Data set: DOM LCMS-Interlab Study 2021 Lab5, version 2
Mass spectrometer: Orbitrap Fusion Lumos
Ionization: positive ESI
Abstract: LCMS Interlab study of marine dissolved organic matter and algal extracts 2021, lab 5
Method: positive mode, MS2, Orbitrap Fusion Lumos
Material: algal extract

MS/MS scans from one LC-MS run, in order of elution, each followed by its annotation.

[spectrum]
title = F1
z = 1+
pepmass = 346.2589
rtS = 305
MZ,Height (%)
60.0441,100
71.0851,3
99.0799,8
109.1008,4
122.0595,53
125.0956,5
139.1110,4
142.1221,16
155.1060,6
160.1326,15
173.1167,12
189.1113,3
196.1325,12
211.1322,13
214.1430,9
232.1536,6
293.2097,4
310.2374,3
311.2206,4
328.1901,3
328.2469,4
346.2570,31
Formula C18H35NO5 ([M+H]+), rings plus double bonds: 2. No structure assigned.
Assigned peaks: m/z 60.0441 C2H6NO+; m/z 99.0799 C6H11O+; m/z 122.0595 C7H8NO+; m/z 125.0956 C8H13O+; m/z 139.1110 C9H15O+; m/z 142.1221 C8H16NO+; m/z 155.1060 C9H15O2+; m/z 160.1326 C8H18NO2+; m/z 173.1167 C9H17O3+; m/z 214.1430 C11H20NO3+; m/z 232.1536 C11H22NO4+; m/z 346.2570 precursor

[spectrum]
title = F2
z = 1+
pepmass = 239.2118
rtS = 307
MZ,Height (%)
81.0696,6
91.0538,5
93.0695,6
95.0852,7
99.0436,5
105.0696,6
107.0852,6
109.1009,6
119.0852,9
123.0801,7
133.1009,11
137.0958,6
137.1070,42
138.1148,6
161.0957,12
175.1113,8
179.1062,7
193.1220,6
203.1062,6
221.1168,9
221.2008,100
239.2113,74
Tentative composition C14H27N2O+.
Assigned peaks: m/z 81.0696 C6H9+; m/z 91.0538 C7H7+; m/z 93.0695 C7H9+; m/z 95.0852 C7H11+; m/z 105.0696 C8H9+; m/z 107.0852 C8H11+; m/z 109.1009 C8H13+; m/z 119.0852 C9H11+; m/z 123.0801 C8H11O+; m/z 137.0958 C9H13O+; m/z 137.1070 C8H13N2+; m/z 221.2008 C14H25N2+; m/z 239.2113 precursor

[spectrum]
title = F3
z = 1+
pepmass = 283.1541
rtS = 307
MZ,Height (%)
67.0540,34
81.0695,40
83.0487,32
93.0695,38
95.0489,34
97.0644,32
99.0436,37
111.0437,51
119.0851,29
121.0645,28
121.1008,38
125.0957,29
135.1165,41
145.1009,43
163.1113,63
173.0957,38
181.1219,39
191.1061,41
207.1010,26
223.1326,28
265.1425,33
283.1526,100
Ion C15H23O5+, likely [M+H]+ of C15H22O5; structure open.
Assigned peaks: m/z 67.0540 C5H7+; m/z 81.0695 C6H9+; m/z 83.0487 C5H7O+; m/z 93.0695 C7H9+; m/z 95.0489 C6H7O+; m/z 97.0644 C6H9O+; m/z 99.0436 C5H7O2+; m/z 111.0437 C6H7O2+; m/z 119.0851 C9H11+; m/z 121.0645 C8H9O+; m/z 121.1008 C9H13+; m/z 125.0957 C8H13O+; m/z 135.1165 C10H15+; m/z 145.1009 C11H13+; m/z 163.1113 C11H15O+; m/z 173.0957 C12H13O+; m/z 181.1219 C11H17O2+; m/z 191.1061 C12H15O2+; m/z 207.1010 C12H15O3+; m/z 223.1326 C13H19O3+; m/z 265.1425 C15H21O4+; m/z 283.1526 precursor

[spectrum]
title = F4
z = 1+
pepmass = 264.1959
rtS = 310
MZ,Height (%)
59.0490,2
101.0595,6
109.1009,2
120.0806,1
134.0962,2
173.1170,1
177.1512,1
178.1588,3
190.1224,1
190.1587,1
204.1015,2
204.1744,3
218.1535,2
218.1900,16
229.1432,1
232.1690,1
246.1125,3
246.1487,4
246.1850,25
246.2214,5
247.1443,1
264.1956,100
Ion C16H26NO2+, likely [M+H]+ of C16H25NO2; structure open.
Assigned peaks: m/z 59.0490 C3H7O+; m/z 101.0595 C5H9O2+; m/z 109.1009 C8H13+; m/z 120.0806 C8H10N+; m/z 134.0962 C9H12N+; m/z 178.1588 C12H20N+; m/z 190.1224 C12H16NO+; m/z 190.1587 C13H20N+; m/z 204.1744 C14H22N+; m/z 218.1535 C14H20NO+; m/z 218.1900 C15H24N+; m/z 232.1690 C15H22NO+; m/z 246.1850 C16H24NO+; m/z 264.1956 precursor

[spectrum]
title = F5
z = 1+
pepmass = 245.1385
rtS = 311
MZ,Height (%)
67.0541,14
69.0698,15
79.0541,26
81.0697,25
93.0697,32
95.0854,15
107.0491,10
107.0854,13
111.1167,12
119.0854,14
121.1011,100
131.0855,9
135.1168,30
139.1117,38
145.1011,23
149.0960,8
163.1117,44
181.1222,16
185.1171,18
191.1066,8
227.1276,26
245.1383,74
Ion C12H21O5+, likely [M+H]+ of C12H20O5; structure open.
Assigned peaks: m/z 67.0541 C5H7+; m/z 69.0698 C5H9+; m/z 79.0541 C6H7+; m/z 81.0697 C6H9+; m/z 93.0697 C7H9+; m/z 95.0854 C7H11+; m/z 107.0491 C7H7O+; m/z 107.0854 C8H11+; m/z 111.1167 C8H15+; m/z 119.0854 C9H11+; m/z 121.1011 C9H13+; m/z 131.0855 C10H11+; m/z 135.1168 C10H15+; m/z 139.1117 C9H15O+; m/z 145.1011 C11H13+; m/z 149.0960 C10H13O+; m/z 163.1117 C11H15O+; m/z 181.1222 C11H17O2+; m/z 185.1171 C10H17O3+; m/z 191.1066 C12H15O2+; m/z 227.1276 C12H19O4+; m/z 245.1383 precursor
Chance of each structure for C12H20O5 [M+H]+: Pandangolide 1a, CC1CCCCCC(O)C(=O)C(O)CC(=O)O1 5%; 6-[5-(carboxymethyl)oxolan-2-yl]hexanoic acid, O=C(O)CCCCCC1CCC(CC(=O)O)O1 5%; O=C(O)CCCCCCCC1OC(=O)CC1O 3%; other 87%

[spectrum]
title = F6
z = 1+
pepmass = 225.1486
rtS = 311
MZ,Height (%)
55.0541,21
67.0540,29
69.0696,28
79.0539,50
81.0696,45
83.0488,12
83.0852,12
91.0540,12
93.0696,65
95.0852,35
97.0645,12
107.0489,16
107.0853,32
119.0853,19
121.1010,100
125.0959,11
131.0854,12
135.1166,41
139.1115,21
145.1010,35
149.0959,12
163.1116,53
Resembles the [M+H-H2O]+ spectrum of FA 18:3;O2 (m/z 293.2111); the precursor differs by -C5H8. Ion formula C13H21O3+. The scaffold is a hypothesis.
Assigned peaks: m/z 55.0541 C4H7+; m/z 67.0540 C5H7+; m/z 69.0696 C5H9+; m/z 79.0539 C6H7+; m/z 81.0696 C6H9+; m/z 83.0488 C5H7O+; m/z 83.0852 C6H11+; m/z 91.0540 C7H7+; m/z 93.0696 C7H9+; m/z 95.0852 C7H11+; m/z 97.0645 C6H9O+; m/z 107.0489 C7H7O+; m/z 107.0853 C8H11+; m/z 119.0853 C9H11+; m/z 121.1010 C9H13+; m/z 125.0959 C8H13O+; m/z 131.0854 C10H11+; m/z 135.1166 C10H15+; m/z 145.1010 C11H13+; m/z 149.0959 C10H13O+; m/z 163.1116 C11H15O+

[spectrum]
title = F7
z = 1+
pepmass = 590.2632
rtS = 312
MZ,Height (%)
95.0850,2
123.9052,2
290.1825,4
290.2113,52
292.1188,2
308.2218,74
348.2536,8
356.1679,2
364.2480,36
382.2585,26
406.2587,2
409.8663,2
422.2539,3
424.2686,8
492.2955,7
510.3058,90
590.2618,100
No confident match or formula.

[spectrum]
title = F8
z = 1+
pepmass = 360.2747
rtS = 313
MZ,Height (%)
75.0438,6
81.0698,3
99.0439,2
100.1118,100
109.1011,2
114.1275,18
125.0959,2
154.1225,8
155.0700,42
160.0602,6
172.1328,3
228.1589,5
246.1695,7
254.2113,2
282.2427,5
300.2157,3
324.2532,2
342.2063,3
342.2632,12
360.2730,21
Ion C19H38NO5+, likely [M+H]+ of C19H37NO5; structure open.
Assigned peaks: m/z 75.0438 C3H7O2+; m/z 100.1118 C6H14N+; m/z 114.1275 C7H16N+; m/z 154.1225 C9H16NO+; m/z 155.0700 C8H11O3+; m/z 160.0602 C6H10NO4+; m/z 228.1589 C12H22NO3+; m/z 246.1695 C12H24NO4+; m/z 282.2427 C17H32NO2+; m/z 342.2632 C19H36NO4+; m/z 360.2730 precursor

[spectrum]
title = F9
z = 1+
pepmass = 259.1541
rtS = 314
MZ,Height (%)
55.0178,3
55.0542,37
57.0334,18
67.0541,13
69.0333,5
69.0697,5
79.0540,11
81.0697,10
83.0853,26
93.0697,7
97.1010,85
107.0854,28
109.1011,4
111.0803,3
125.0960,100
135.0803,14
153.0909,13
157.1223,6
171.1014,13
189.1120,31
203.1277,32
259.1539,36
Composition C13H23O5+; not identified further.
Assigned peaks: m/z 55.0542 C4H7+; m/z 57.0334 C3H5O+; m/z 67.0541 C5H7+; m/z 69.0333 C4H5O+; m/z 69.0697 C5H9+; m/z 79.0540 C6H7+; m/z 81.0697 C6H9+; m/z 83.0853 C6H11+; m/z 93.0697 C7H9+; m/z 97.1010 C7H13+; m/z 107.0854 C8H11+; m/z 109.1011 C8H13+; m/z 125.0960 C8H13O+; m/z 135.0803 C9H11O+; m/z 153.0909 C9H13O2+; m/z 157.1223 C9H17O2+; m/z 171.1014 C9H15O3+; m/z 189.1120 C9H17O4+; m/z 203.1277 C10H19O4+; m/z 259.1539 precursor

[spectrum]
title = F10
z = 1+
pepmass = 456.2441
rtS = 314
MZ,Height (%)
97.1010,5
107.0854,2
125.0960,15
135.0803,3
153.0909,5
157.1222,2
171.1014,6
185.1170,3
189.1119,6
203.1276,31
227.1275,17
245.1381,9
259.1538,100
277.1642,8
Ion C19H38NO11+, likely [M+NH4]+ of C19H34O11; structure open. Likely class: Glycerolipids.
Assigned peaks: m/z 97.1010 C7H13+; m/z 125.0960 C8H13O+; m/z 153.0909 C9H13O2+; m/z 171.1014 C9H15O3+; m/z 189.1119 C9H17O4+; m/z 203.1276 C10H19O4+; m/z 227.1275 C12H19O4+; m/z 245.1381 C12H21O5+; m/z 259.1538 C13H23O5+; m/z 277.1642 C13H25O6+

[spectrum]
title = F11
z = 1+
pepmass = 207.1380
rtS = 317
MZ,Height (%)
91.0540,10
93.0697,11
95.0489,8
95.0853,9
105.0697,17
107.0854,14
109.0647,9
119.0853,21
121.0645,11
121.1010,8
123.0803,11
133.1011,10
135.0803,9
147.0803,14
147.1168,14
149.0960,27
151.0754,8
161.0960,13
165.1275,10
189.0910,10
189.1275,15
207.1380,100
Composition C13H19O2+; not identified further.
Assigned peaks: m/z 91.0540 C7H7+; m/z 93.0697 C7H9+; m/z 95.0489 C6H7O+; m/z 95.0853 C7H11+; m/z 105.0697 C8H9+; m/z 107.0854 C8H11+; m/z 109.0647 C7H9O+; m/z 119.0853 C9H11+; m/z 121.0645 C8H9O+; m/z 121.1010 C9H13+; m/z 123.0803 C8H11O+; m/z 133.1011 C10H13+; m/z 135.0803 C9H11O+; m/z 147.0803 C10H11O+; m/z 147.1168 C11H15+; m/z 149.0960 C10H13O+; m/z 151.0754 C9H11O2+; m/z 161.0960 C11H13O+; m/z 165.1275 C11H17O+; m/z 189.1275 C13H17O+; m/z 207.1380 precursor

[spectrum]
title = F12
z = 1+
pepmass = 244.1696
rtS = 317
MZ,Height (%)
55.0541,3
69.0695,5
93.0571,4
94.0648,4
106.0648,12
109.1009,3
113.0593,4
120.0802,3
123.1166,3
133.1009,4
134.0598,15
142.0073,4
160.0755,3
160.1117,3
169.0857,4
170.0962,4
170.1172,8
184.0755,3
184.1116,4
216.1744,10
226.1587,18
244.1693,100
Ion C16H22NO+, likely [M+H]+ of C16H21NO; structure open.
Assigned peaks: m/z 55.0541 C4H7+; m/z 69.0695 C5H9+; m/z 93.0571 C6H7N+•; m/z 94.0648 C6H8N+; m/z 106.0648 C7H8N+; m/z 109.1009 C8H13+; m/z 120.0802 C8H10N+; m/z 123.1166 C9H15+; m/z 133.1009 C10H13+; m/z 134.0598 C8H8NO+; m/z 160.0755 C10H10NO+; m/z 160.1117 C11H14N+; m/z 170.0962 C12H12N+; m/z 184.1116 C13H14N+; m/z 216.1744 C15H22N+; m/z 226.1587 C16H20N+; m/z 244.1693 precursor
Chance of each structure for C16H21NO [M+H]+: 3-anilino-1,7,7-trimethylbicyclo[2.2.1]heptan-2-one, CC12CCC(C(Nc3ccccc3)C1=O)C2(C)C 36%; other 64%

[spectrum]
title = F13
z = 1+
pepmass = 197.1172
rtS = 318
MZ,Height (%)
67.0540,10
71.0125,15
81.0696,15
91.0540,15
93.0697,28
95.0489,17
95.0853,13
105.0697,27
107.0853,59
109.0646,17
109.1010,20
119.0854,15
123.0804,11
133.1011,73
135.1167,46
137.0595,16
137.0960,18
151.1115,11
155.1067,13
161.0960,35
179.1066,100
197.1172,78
Putatively Loliolide (C11H16O3, [M+H]+): CC1(C)CC(O)CC2(C)OC(=O)C=C12.
Assigned peaks: m/z 81.0696 C6H9+; m/z 91.0540 C7H7+; m/z 93.0697 C7H9+; m/z 95.0489 C6H7O+; m/z 95.0853 C7H11+; m/z 105.0697 C8H9+; m/z 107.0853 C8H11+; m/z 109.0646 C7H9O+; m/z 109.1010 C8H13+; m/z 119.0854 C9H11+; m/z 123.0804 C8H11O+; m/z 133.1011 C10H13+; m/z 135.1167 C10H15+; m/z 137.0595 C8H9O2+; m/z 137.0960 C9H13O+; m/z 151.1115 C10H15O+; m/z 161.0960 C11H13O+; m/z 179.1066 C11H15O2+; m/z 197.1172 precursor

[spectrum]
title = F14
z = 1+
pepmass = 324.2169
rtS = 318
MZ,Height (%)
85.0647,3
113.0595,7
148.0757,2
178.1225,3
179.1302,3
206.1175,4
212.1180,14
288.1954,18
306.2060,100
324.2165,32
Ion C18H30NO4+, likely [M+H]+ of C18H29NO4; structure open.
Assigned peaks: m/z 113.0595 C6H9O2+; m/z 288.1954 C18H26NO2+; m/z 306.2060 C18H28NO3+; m/z 324.2165 precursor

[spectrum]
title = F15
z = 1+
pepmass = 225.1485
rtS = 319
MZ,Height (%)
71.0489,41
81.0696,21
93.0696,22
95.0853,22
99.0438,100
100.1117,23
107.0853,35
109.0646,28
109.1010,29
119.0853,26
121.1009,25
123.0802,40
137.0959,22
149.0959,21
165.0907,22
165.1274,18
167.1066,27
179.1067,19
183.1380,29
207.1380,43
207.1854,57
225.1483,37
Composition C13H21O3+; not identified further.
Assigned peaks: m/z 71.0489 C4H7O+; m/z 81.0696 C6H9+; m/z 93.0696 C7H9+; m/z 95.0853 C7H11+; m/z 99.0438 C5H7O2+; m/z 107.0853 C8H11+; m/z 109.0646 C7H9O+; m/z 109.1010 C8H13+; m/z 119.0853 C9H11+; m/z 121.1009 C9H13+; m/z 123.0802 C8H11O+; m/z 137.0959 C9H13O+; m/z 149.0959 C10H13O+; m/z 165.0907 C10H13O2+; m/z 165.1274 C11H17O+; m/z 167.1066 C10H15O2+; m/z 179.1067 C11H15O2+; m/z 183.1380 C11H19O2+; m/z 207.1380 C13H19O2+; m/z 225.1483 precursor

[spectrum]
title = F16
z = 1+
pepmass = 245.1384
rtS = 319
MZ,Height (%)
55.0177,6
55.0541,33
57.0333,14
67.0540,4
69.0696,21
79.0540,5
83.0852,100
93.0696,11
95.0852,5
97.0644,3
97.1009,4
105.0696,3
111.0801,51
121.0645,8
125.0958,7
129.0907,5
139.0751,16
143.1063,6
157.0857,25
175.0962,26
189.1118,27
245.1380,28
Ion C12H21O5+, likely [M+H]+ of C12H20O5; structure open.
Assigned peaks: m/z 55.0177 C3H3O+; m/z 55.0541 C4H7+; m/z 57.0333 C3H5O+; m/z 67.0540 C5H7+; m/z 69.0696 C5H9+; m/z 79.0540 C6H7+; m/z 83.0852 C6H11+; m/z 93.0696 C7H9+; m/z 95.0852 C7H11+; m/z 97.1009 C7H13+; m/z 111.0801 C7H11O+; m/z 121.0645 C8H9O+; m/z 125.0958 C8H13O+; m/z 129.0907 C7H13O2+; m/z 139.0751 C8H11O2+; m/z 143.1063 C8H15O2+; m/z 157.0857 C8H13O3+; m/z 175.0962 C8H15O4+; m/z 189.1118 C9H17O4+; m/z 245.1380 precursor

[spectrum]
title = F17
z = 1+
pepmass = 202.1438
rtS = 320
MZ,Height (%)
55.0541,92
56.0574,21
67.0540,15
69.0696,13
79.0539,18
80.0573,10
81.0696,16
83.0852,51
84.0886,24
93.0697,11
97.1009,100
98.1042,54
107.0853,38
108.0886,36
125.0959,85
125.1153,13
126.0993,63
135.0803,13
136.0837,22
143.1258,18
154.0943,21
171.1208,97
Composition C10H20NO3+; not identified further.
Assigned peaks: m/z 55.0541 C4H7+; m/z 67.0540 C5H7+; m/z 69.0696 C5H9+; m/z 79.0539 C6H7+; m/z 81.0696 C6H9+; m/z 83.0852 C6H11+; m/z 93.0697 C7H9+; m/z 97.1009 C7H13+; m/z 107.0853 C8H11+; m/z 125.0959 C8H13O+; m/z 135.0803 C9H11O+

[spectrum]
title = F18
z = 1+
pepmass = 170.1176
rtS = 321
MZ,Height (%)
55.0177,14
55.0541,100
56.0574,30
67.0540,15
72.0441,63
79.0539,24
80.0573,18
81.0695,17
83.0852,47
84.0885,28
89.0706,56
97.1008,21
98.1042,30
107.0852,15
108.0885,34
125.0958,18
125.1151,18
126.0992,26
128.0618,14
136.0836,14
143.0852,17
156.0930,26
Composition C9H16NO2+; not identified further. Possibly formed in the source.
Assigned peaks: m/z 55.0177 C3H3O+; m/z 55.0541 C4H7+; m/z 67.0540 C5H7+; m/z 72.0441 C3H6NO+; m/z 79.0539 C6H7+; m/z 81.0695 C6H9+; m/z 83.0852 C6H11+; m/z 97.1008 C7H13+; m/z 107.0852 C8H11+; m/z 125.0958 C8H13O+

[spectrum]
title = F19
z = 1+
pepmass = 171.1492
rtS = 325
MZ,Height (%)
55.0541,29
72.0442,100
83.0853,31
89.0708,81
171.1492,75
Ion C9H19N2O+, likely [M+H]+ of C9H18N2O; structure open.
Assigned peaks: m/z 55.0541 C4H7+; m/z 72.0442 C3H6NO+; m/z 83.0853 C6H11+; m/z 89.0708 C3H9N2O+; m/z 171.1492 precursor
Chance of each structure for C9H18N2O [M+H]+: 3-Cyclohexyl-1,1-dimethylurea, CN(C)C(=O)NC1CCCCC1 28%; other 72%

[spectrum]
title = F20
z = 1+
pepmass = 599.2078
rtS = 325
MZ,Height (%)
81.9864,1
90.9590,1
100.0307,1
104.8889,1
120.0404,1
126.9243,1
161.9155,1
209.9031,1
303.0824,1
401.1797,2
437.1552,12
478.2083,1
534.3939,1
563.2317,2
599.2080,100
No annotation.

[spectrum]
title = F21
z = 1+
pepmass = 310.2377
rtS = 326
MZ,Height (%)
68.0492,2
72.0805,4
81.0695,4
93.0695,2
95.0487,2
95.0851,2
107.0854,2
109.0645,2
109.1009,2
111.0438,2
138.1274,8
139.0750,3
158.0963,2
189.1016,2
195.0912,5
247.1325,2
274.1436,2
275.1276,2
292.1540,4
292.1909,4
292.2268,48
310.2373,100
Ion C18H32NO3+, likely [M+H]+ of C18H31NO3; structure open.
Assigned peaks: m/z 72.0805 C4H10N+; m/z 81.0695 C6H9+; m/z 95.0487 C6H7O+; m/z 95.0851 C7H11+; m/z 109.1009 C8H13+; m/z 111.0438 C6H7O2+; m/z 138.1274 C9H16N+; m/z 139.0750 C8H11O2+; m/z 158.0963 C11H12N+; m/z 292.2268 C18H30NO2+; m/z 310.2373 precursor

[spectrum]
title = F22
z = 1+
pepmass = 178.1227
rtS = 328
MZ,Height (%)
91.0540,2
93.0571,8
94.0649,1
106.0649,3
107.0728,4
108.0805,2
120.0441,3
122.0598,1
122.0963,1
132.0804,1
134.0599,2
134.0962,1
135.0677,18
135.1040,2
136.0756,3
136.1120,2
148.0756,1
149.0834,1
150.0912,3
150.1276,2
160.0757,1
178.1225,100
Ion C11H16NO+, likely [M+H]+ of C11H15NO; structure open.
Assigned peaks: m/z 91.0540 C7H7+; m/z 93.0571 C6H7N+•; m/z 94.0649 C6H8N+; m/z 106.0649 C7H8N+; m/z 107.0728 C7H9N+•; m/z 108.0805 C7H10N+; m/z 120.0441 C7H6NO+; m/z 122.0598 C7H8NO+; m/z 122.0963 C8H12N+; m/z 132.0804 C9H10N+; m/z 134.0599 C8H8NO+; m/z 134.0962 C9H12N+; m/z 135.0677 C8H9NO+•; m/z 135.1040 C9H13N+•; m/z 136.0756 C8H10NO+; m/z 136.1120 C9H14N+; m/z 148.0756 C9H10NO+; m/z 150.0912 C9H12NO+; m/z 150.1276 C10H16N+; m/z 178.1225 precursor

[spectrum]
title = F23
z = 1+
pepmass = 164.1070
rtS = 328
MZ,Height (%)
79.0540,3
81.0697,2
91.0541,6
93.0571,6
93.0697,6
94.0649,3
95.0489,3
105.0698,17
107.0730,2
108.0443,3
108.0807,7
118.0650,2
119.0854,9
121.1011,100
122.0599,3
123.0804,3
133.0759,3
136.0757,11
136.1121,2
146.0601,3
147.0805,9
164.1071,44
Ion C10H14NO+, likely [M+H]+ of C10H13NO; structure open.
Assigned peaks: m/z 91.0541 C7H7+; m/z 93.0697 C7H9+; m/z 105.0698 C8H9+; m/z 108.0807 C7H10N+; m/z 119.0854 C9H11+; m/z 121.1011 C9H13+; m/z 136.0757 C8H10NO+; m/z 147.0805 C10H11O+; m/z 164.1071 precursor

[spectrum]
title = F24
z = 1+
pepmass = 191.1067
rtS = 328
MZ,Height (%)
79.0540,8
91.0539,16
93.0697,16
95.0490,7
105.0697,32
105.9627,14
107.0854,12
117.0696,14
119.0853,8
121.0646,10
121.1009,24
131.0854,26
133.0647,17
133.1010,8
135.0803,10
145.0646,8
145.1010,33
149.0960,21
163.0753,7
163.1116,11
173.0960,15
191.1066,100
Composition C12H15O2+; not identified further.
Assigned peaks: m/z 79.0540 C6H7+; m/z 91.0539 C7H7+; m/z 93.0697 C7H9+; m/z 95.0490 C6H7O+; m/z 105.0697 C8H9+; m/z 107.0854 C8H11+; m/z 117.0696 C9H9+; m/z 119.0853 C9H11+; m/z 121.0646 C8H9O+; m/z 121.1009 C9H13+; m/z 131.0854 C10H11+; m/z 133.0647 C9H9O+; m/z 133.1010 C10H13+; m/z 135.0803 C9H11O+; m/z 145.0646 C10H9O+; m/z 145.1010 C11H13+; m/z 149.0960 C10H13O+; m/z 163.0753 C10H11O2+; m/z 163.1116 C11H15O+; m/z 173.0960 C12H13O+; m/z 191.1066 precursor

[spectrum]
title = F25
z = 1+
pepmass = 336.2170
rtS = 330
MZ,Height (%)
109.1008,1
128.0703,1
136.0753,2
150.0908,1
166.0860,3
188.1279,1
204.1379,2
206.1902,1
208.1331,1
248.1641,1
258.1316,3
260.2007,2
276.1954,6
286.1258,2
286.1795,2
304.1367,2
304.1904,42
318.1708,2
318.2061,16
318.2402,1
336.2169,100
Composition C19H30NO4+; not identified further.
Assigned peaks: m/z 136.0753 C8H10NO+; m/z 166.0860 C9H12NO2+; m/z 260.2007 C17H26NO+; m/z 276.1954 C17H26NO2+; m/z 286.1795 C18H24NO2+; m/z 304.1904 C18H26NO3+; m/z 318.2061 C19H28NO3+; m/z 336.2169 precursor
